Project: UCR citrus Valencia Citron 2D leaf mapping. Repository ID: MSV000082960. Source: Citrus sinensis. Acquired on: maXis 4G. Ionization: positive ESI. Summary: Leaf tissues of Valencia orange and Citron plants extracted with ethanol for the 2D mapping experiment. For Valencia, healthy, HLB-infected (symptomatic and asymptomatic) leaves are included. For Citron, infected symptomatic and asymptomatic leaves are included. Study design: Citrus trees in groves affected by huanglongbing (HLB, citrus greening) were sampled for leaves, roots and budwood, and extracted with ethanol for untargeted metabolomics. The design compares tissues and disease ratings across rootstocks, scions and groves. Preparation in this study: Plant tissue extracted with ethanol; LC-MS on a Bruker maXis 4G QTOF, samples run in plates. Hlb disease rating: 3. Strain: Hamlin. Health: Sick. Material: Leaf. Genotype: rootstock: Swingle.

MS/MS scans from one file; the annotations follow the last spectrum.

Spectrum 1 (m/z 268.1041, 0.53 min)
'84.9586': 47
'85.0299': 170
'97.0316': 62
'110.0305': 72
'117.0580': 81
'121.0261': 64
'127.0334': 64
'136.0610': 999 [C5H6N5+]
'137.0407': 81
'145.0487': 266 [C6H9O4+]
'152.9926': 70
'163.0587': 243
'170.9501': 68
'193.9729': 66
'206.9471': 60
'210.9299': 47
'224.0148': 89
'247.9135': 57
'249.0411': 57
'255.9875': 49
'257.0629': 55
'268.1022': 524 [C10H14N5O4+ precursor]
Spectrum 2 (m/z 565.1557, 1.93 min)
'147.0441': 109
'221.0641': 183
'255.0454': 112
'271.0605': 348 [C15H11O5+]
'283.0635': 637 [C9H15O10+]
'284.0599': 141
'291.0317': 274
'309.0732': 233 [C18H13O5+]
'313.0695': 999 [C17H13O6+]
'314.0717': 537
'323.0900': 136 [C19H15O5+]
'337.0731': 357
'337.1076': 215
'338.1004': 112
'367.0869': 168
'373.0602': 144
'397.0928': 457 [C21H17O8+]
'415.1016': 430 [C21H19O9+]
'433.1111': 996 [C21H21O10+]
'434.1165': 280
'563.1951': 118
'565.1625': 707
Spectrum 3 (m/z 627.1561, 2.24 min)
'93.0755': 90
'102.9935': 109
'163.0643': 85
'301.0736': 429 [C9H17O11+]
'303.0499': 999 [C15H11O7+]
'341.8873': 131
'343.0828': 136 [C18H15O7+]
'388.4061': 85
'409.0895': 169
'446.1057': 96
'463.1220': 123 [C22H23O11+]
'464.1287': 117
'465.1126': 161
'481.8717': 90
'490.8062': 123
'495.7953': 87
'511.1284': 85 [C19H27O16+]
'535.8284': 87
'607.1696': 117
'609.9739': 96
'623.7657': 101
'625.1642': 126
Spectrum 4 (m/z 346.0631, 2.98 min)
'94.0765': 270
'157.0173': 468
'163.0758': 423
'198.0449': 306 [C11H5FN3+]
'203.0181': 243 [C8H8FO3S+]
'205.0024': 315
'219.0180': 756
'222.0306': 243
'229.0774': 324
'261.0391': 261 [C14H10FO2S+ (loss of C2H3N3O)]
'270.9667': 252
'285.0490': 396 [C15H10FN2OS+ (loss of CH3NO2)]
'291.9894': 297
'301.0636': 270 [C15H13N2O3S+ (loss of CFN)]
'302.0377': 351 [C14H9FN3O2S+ (loss of C2H4O)]
'319.3759': 261
'324.0828': 405
'332.0496': 909 [C15H11FN3O3S+ (loss of CH2)]
'334.0235': 252
'334.0822': 450
'335.0435': 261
'346.0641': 999 [C16H13FN3O3S+ precursor]
Spectrum 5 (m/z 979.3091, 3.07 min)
'175.0405': 182
'195.0254': 33
'207.0657': 999 [C11H11O4+]
'208.0681': 162
'303.0840': 128 [C16H15O6+]
'351.1050': 35
'353.1261': 41
'369.1193': 207 [C17H21O9+]
'370.1244': 43
'431.1450': 32
'449.1456': 47
'466.1474': 31
'515.1653': 36
'515.1891': 43
'671.2015': 46
'817.2603': 35
Spectrum 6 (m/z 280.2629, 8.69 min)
'81.0705': 205 [C6H9+]
'83.0844': 123 [C6H11+]
'95.0869': 148 [C7H11+]
'97.1019': 73 [C7H13+]
'107.0842': 77 [C8H11+]
'109.1020': 191 [C8H13+]
'119.0850': 63 [C9H11+]
'123.1198': 104
'128.1096': 84
'135.1142': 95
'151.1475': 88 [C11H19+]
'153.1214': 66
'163.1483': 73 [C12H19+]
'165.1633': 132 [C12H21+]
'179.1796': 154 [C13H23+]
'184.1687': 82 [C11H22NO+ (loss of C7H12)]
'245.2271': 313 [C18H29+ (loss of H2O + NH3)]
'246.2359': 78
'263.2379': 999 [C18H31O+ (loss of NH3)]
'264.2397': 134
'265.2417': 70
'280.2639': 951 [C18H34NO+ precursor]
Spectrum 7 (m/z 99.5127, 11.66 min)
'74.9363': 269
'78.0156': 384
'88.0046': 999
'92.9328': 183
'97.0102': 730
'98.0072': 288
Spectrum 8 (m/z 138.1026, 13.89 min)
'96.0557': 127 [C4H6N3+ (loss of C3H6)]
'97.0752': 172 [C5H9N2+ (loss of C2H3N)]
'98.0616': 65
'116.9747': 89
'121.0632': 89
'138.1028': 999 [C7H12N3+ precursor]

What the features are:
1 (268.1041): Ion C10H14N5O4+, likely [M+H]+ of C10H13N5O4; structure open. Likely class: Purine nucleosides.
Chance of each structure for C10H13N5O4 [M+H]+: Adenosine, Nc1ncnc2c1ncn2C1OC(CO)C(O)C1O 26%; 2-(hydroxymethyl)-5-(2-imino-1H-purin-9-yl)oxolane-3,4-diol, N=c1nc2c(c[nH]1)ncn2C1OC(CO)C(O)C1O 7%; something else 67%
2 (565.1557): [M+H]+ of C26H28O14. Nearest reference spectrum Isovitexin 2''-O-arabinoside, O=c1cc(-c2ccc(O)cc2)oc2cc(O)c(C3OC(CO)C(O)C(O)C3OC3OCC(O)C(O)C3O)c(O)c12; the fit is partial, so an isomer is as likely. Alternative with the same formula: O=c1c(-c2ccc(O)cc2)coc2c(C3OC(CO)C(O)C(OC4OCC(O)C(O)C4O)C3O)c(O)cc(O)c12. Class: Phenylpropanoids and polyketides > Flavonoids.
3 (627.1561): Ion formula C27H31O17+; adduct and structure open. Likely class: Flavonoids.
4 (346.0631): Precursor ion composition C16H13FN3O3S+; no structure assigned.
5 (979.3091): Ion C45H55O24+, likely [M+H]+ of C45H54O24; structure open.
6 (280.2629): Ion formula C18H34NO+; adduct and structure open.
7 (99.5127): Unassigned.
8 (138.1026): Ion formula C7H12N3+; adduct and structure open.
